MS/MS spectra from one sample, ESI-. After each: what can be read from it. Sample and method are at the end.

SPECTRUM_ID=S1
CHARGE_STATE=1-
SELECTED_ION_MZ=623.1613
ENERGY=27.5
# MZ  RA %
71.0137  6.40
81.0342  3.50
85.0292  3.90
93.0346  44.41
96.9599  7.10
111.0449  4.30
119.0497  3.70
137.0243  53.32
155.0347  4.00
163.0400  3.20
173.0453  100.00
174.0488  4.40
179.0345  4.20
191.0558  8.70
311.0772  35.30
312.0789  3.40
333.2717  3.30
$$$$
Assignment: Ion formula C28H31O16-; adduct and structure open. Class: Organooxygen compounds. (p = 1.00).
Assigned peaks: m/z 71.0137 C3H3O2-; m/z 93.0346 C6H5O-; m/z 111.0449 C6H7O2-; m/z 137.0243 C7H5O3-; m/z 155.0347 C7H7O4-; m/z 173.0453 C7H9O5-; m/z 179.0345 C9H7O4-; m/z 191.0558 C7H11O6-; m/z 311.0772 C14H15O8-

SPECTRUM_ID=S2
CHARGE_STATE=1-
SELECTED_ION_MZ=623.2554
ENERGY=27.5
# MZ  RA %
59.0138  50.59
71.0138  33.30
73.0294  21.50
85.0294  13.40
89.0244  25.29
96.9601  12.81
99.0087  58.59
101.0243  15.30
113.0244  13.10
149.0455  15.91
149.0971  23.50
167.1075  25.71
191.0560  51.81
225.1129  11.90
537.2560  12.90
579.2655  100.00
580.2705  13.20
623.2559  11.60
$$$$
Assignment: C27H43O16-; most likely C27H44O16 as [M-H]-. No structure assigned. (p = 0.95).
Assigned peaks: m/z 59.0138 C2H3O2-; m/z 71.0138 C3H3O2-; m/z 73.0294 C3H5O2-; m/z 85.0294 C4H5O2-; m/z 89.0244 C3H5O3-; m/z 99.0087 C4H3O3-; m/z 101.0243 C4H5O3-; m/z 113.0244 C5H5O3-; m/z 149.0455 C5H9O5-; m/z 149.0971 C10H13O-; m/z 167.1075 C10H15O2-; m/z 191.0560 C7H11O6-; m/z 225.1129 C12H17O4-; m/z 537.2560 C24H41O13-; m/z 579.2655 C26H43O14-; m/z 623.2559 precursor

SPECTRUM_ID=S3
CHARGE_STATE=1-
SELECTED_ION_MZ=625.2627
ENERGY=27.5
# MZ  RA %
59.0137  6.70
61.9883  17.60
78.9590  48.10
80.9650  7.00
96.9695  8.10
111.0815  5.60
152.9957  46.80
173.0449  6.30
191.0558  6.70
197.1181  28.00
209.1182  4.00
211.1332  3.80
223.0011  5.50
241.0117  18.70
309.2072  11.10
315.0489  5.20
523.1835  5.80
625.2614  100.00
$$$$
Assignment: Ion formula C27H46O14P-; adduct and structure open. Class: Glycerophospholipids. (p = 0.99).
Assigned peaks: m/z 59.0137 C2H3O2-; m/z 78.9590 O3P-; m/z 96.9695 H2O4P-; m/z 111.0815 C7H11O-; m/z 152.9957 C3H6O5P-; m/z 191.0558 C7H11O6-; m/z 197.1181 C11H17O3-; m/z 209.1182 C12H17O3-; m/z 223.0011 C6H8O7P-; m/z 241.0117 C6H10O8P-; m/z 309.2072 C18H29O4-; m/z 315.0489 C9H16O10P-; m/z 625.2614 precursor

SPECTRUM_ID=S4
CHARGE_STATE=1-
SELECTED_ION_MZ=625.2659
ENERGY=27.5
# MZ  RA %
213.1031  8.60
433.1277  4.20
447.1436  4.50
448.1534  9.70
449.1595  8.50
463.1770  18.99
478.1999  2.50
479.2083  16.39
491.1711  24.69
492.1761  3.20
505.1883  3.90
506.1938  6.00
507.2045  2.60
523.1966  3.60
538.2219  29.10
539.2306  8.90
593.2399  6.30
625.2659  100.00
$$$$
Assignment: C35H37N4O7-; most likely C35H38N4O7 as [M-H]-. No structure assigned. (p = 0.94).
Assigned peaks: m/z 213.1031 C13H13N2O-; m/z 433.1277 C23H19N3O6-•; m/z 447.1436 C24H21N3O6-•; m/z 448.1534 C24H22N3O6-; m/z 449.1595 C24H23N3O6-•; m/z 463.1770 C27H27O7-; m/z 478.1999 C26H28N3O6-; m/z 479.2083 C28H31O7-; m/z 491.1711 C26H25N3O7-•; m/z 505.1883 C30H25N4O4-; m/z 506.1938 C27H28N3O7-; m/z 507.2045 C30H27N4O4-; m/z 538.2219 C31H30N4O5-•; m/z 539.2306 C31H31N4O5-; m/z 625.2659 precursor

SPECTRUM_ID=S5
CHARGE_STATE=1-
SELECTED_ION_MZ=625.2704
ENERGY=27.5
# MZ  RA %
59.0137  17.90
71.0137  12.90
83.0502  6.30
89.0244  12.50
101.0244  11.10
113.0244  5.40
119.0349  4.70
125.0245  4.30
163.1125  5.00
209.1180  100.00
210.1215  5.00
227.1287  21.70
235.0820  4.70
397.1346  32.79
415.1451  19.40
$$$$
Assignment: Ion formula C27H45O16-; adduct and structure open. (p = 0.98).
Assigned peaks: m/z 59.0137 C2H3O2-; m/z 71.0137 C3H3O2-; m/z 83.0502 C5H7O-; m/z 89.0244 C3H5O3-; m/z 101.0244 C4H5O3-; m/z 113.0244 C5H5O3-; m/z 119.0349 C4H7O4-; m/z 125.0245 C6H5O3-; m/z 163.1125 C11H15O-; m/z 209.1180 C12H17O3-; m/z 227.1287 C12H19O4-; m/z 235.0820 C9H15O7-

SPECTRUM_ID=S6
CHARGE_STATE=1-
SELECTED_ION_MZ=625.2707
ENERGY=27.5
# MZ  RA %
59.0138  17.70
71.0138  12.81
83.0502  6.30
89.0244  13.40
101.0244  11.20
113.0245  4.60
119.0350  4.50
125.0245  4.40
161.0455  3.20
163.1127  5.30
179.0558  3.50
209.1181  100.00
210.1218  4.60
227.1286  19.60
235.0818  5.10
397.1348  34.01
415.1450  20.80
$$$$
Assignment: Ion formula C27H45O16-; adduct and structure open. (p = 0.98).
Assigned peaks: m/z 59.0138 C2H3O2-; m/z 71.0138 C3H3O2-; m/z 83.0502 C5H7O-; m/z 89.0244 C3H5O3-; m/z 101.0244 C4H5O3-; m/z 113.0245 C5H5O3-; m/z 119.0350 C4H7O4-; m/z 125.0245 C6H5O3-; m/z 163.1127 C11H15O-; m/z 209.1181 C12H17O3-; m/z 227.1286 C12H19O4-; m/z 397.1348 C15H25O12-

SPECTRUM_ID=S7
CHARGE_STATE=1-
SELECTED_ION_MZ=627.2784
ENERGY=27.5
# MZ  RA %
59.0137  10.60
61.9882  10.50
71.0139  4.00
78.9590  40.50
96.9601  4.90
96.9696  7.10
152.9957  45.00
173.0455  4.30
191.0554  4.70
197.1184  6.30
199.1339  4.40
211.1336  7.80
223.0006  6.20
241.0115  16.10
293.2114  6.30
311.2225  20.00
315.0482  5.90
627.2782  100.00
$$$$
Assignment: Ion formula C27H48O14P-; adduct and structure open. Class: Glycerophospholipids. (p = 0.98).
Assigned peaks: m/z 59.0137 C2H3O2-; m/z 71.0139 C3H3O2-; m/z 78.9590 O3P-; m/z 96.9696 H2O4P-; m/z 152.9957 C3H6O5P-; m/z 173.0455 C7H9O5-; m/z 197.1184 C11H17O3-; m/z 199.1339 C11H19O3-; m/z 211.1336 C12H19O3-; m/z 311.2225 C18H31O4-; m/z 627.2782 precursor

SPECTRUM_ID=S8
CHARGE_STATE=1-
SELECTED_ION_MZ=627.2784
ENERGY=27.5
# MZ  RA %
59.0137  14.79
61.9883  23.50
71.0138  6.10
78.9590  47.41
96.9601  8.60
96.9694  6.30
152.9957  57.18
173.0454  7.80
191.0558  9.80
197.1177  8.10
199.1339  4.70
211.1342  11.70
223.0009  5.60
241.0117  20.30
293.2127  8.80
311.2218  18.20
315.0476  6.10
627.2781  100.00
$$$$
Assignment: Ion formula C27H48O14P-; adduct and structure open. Class: Glycerophospholipids. (p = 0.98).
Assigned peaks: m/z 59.0137 C2H3O2-; m/z 71.0138 C3H3O2-; m/z 78.9590 O3P-; m/z 96.9694 H2O4P-; m/z 152.9957 C3H6O5P-; m/z 173.0454 C7H9O5-; m/z 191.0558 C7H11O6-; m/z 199.1339 C11H19O3-; m/z 211.1342 C12H19O3-; m/z 223.0009 C6H8O7P-; m/z 241.0117 C6H10O8P-; m/z 293.2127 C18H29O3-; m/z 627.2781 precursor

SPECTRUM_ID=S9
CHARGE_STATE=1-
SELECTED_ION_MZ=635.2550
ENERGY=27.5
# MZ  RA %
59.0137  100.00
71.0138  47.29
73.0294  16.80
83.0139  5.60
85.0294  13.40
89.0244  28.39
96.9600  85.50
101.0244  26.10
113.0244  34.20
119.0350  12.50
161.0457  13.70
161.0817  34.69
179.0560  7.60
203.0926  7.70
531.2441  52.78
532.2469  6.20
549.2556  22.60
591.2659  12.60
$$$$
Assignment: C28H43O16-; most likely C28H44O16 as [M-H]-. No structure assigned. (p = 0.92).
Assigned peaks: m/z 59.0137 C2H3O2-; m/z 71.0138 C3H3O2-; m/z 73.0294 C3H5O2-; m/z 83.0139 C4H3O2-; m/z 85.0294 C4H5O2-; m/z 89.0244 C3H5O3-; m/z 101.0244 C4H5O3-; m/z 113.0244 C5H5O3-; m/z 119.0350 C4H7O4-; m/z 161.0457 C6H9O5-; m/z 161.0817 C7H13O4-; m/z 179.0560 C6H11O6-; m/z 203.0926 C9H15O5-; m/z 549.2556 C25H41O13-; m/z 591.2659 C27H43O14-

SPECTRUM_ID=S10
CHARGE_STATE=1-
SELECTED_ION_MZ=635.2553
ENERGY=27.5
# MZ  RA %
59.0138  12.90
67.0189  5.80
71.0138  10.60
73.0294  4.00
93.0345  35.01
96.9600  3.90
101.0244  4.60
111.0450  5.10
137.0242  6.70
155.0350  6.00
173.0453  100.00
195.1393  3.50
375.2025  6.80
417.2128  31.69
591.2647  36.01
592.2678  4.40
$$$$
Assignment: C28H43O16-; most likely C28H44O16 as [M-H]-. No structure assigned. (p = 0.99).
Assigned peaks: m/z 59.0138 C2H3O2-; m/z 67.0189 C4H3O-; m/z 71.0138 C3H3O2-; m/z 73.0294 C3H5O2-; m/z 93.0345 C6H5O-; m/z 101.0244 C4H5O3-; m/z 111.0450 C6H7O2-; m/z 137.0242 C7H5O3-; m/z 155.0350 C7H7O4-; m/z 173.0453 C7H9O5-; m/z 375.2025 C18H31O8-; m/z 417.2128 C20H33O9-

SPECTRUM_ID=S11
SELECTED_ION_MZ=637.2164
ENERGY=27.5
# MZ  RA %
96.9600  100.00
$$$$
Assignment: Unassigned.

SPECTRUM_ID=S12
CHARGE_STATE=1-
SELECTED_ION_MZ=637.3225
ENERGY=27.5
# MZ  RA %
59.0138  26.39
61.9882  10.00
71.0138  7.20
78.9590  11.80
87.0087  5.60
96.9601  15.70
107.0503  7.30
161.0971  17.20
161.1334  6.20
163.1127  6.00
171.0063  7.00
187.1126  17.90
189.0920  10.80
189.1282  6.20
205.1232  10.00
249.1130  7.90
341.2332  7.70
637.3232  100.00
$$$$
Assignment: Ion formula C33H49O12-; adduct and structure open. (p = 0.95).
Assigned peaks: m/z 59.0138 C2H3O2-; m/z 71.0138 C3H3O2-; m/z 87.0087 C3H3O3-; m/z 107.0503 C7H7O-; m/z 161.0971 C11H13O-; m/z 161.1334 C12H17-; m/z 163.1127 C11H15O-; m/z 187.1126 C13H15O-; m/z 189.0920 C12H13O2-; m/z 189.1282 C13H17O-; m/z 205.1232 C13H17O2-; m/z 249.1130 C14H17O4-; m/z 341.2332 C19H33O5-; m/z 637.3232 precursor

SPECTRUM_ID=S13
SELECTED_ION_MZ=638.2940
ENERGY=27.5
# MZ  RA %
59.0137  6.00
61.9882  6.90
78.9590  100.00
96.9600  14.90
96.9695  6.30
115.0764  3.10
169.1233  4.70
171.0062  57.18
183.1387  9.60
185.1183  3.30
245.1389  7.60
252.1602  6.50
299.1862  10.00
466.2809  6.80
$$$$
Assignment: No confident match or formula.

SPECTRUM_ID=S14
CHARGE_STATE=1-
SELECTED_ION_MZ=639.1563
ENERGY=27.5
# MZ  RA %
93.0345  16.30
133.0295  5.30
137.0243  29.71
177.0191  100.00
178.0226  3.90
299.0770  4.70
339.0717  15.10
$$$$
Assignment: C28H31O17-; most likely C28H32O17 as [M-H]-. No structure assigned. (p = 0.95).
Assigned peaks: m/z 93.0345 C6H5O-; m/z 133.0295 C8H5O2-; m/z 137.0243 C7H5O3-; m/z 177.0191 C9H5O4-; m/z 299.0770 C13H15O8-

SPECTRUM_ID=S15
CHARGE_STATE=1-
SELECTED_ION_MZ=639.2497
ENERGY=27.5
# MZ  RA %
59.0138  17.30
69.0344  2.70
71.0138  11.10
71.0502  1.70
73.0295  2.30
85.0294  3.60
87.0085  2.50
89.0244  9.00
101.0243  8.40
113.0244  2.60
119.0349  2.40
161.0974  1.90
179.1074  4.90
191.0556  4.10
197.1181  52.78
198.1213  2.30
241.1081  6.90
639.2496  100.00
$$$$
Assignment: C27H43O17-; most likely C27H44O17 as [M-H]-. No structure assigned. (p = 0.96).
Assigned peaks: m/z 59.0138 C2H3O2-; m/z 69.0344 C4H5O-; m/z 71.0138 C3H3O2-; m/z 73.0295 C3H5O2-; m/z 85.0294 C4H5O2-; m/z 87.0085 C3H3O3-; m/z 89.0244 C3H5O3-; m/z 101.0243 C4H5O3-; m/z 113.0244 C5H5O3-; m/z 119.0349 C4H7O4-; m/z 179.1074 C11H15O2-; m/z 197.1181 C11H17O3-; m/z 241.1081 C12H17O5-; m/z 639.2496 precursor

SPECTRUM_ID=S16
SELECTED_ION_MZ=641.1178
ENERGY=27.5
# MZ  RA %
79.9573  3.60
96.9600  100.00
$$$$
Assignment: Unknown.

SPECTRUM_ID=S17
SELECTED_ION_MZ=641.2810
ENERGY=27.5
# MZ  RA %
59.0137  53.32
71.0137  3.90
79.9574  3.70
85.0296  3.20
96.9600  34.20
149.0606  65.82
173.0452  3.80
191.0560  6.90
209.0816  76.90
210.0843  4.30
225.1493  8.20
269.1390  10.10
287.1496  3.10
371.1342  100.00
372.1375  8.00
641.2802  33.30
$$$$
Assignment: No confident match or formula.

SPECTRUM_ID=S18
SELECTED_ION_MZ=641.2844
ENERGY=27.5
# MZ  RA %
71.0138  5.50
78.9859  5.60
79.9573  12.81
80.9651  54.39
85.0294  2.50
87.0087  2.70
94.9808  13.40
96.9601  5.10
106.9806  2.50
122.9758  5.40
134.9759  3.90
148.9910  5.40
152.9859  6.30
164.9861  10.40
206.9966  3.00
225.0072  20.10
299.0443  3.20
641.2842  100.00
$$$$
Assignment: Unknown.

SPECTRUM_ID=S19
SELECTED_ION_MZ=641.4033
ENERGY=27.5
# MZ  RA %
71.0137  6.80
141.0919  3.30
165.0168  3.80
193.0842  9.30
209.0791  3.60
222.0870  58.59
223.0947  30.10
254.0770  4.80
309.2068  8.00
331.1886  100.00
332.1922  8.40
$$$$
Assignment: Not annotated.

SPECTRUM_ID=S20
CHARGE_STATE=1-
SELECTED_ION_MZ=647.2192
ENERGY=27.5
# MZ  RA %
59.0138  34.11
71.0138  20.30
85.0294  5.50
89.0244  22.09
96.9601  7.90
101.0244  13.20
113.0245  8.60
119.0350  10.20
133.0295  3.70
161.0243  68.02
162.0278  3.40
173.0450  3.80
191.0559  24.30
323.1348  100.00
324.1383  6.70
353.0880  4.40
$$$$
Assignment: Ion formula C28H39O17-; adduct and structure open. (p = 0.99).
Assigned peaks: m/z 59.0138 C2H3O2-; m/z 71.0138 C3H3O2-; m/z 85.0294 C4H5O2-; m/z 89.0244 C3H5O3-; m/z 101.0244 C4H5O3-; m/z 113.0245 C5H5O3-; m/z 119.0350 C4H7O4-; m/z 161.0243 C9H5O3-; m/z 191.0559 C7H11O6-; m/z 323.1348 C13H23O9-; m/z 353.0880 C16H17O9-

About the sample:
Species named by the depositors: Calystegia hederacea
Acquired on: Q Exactive
Title: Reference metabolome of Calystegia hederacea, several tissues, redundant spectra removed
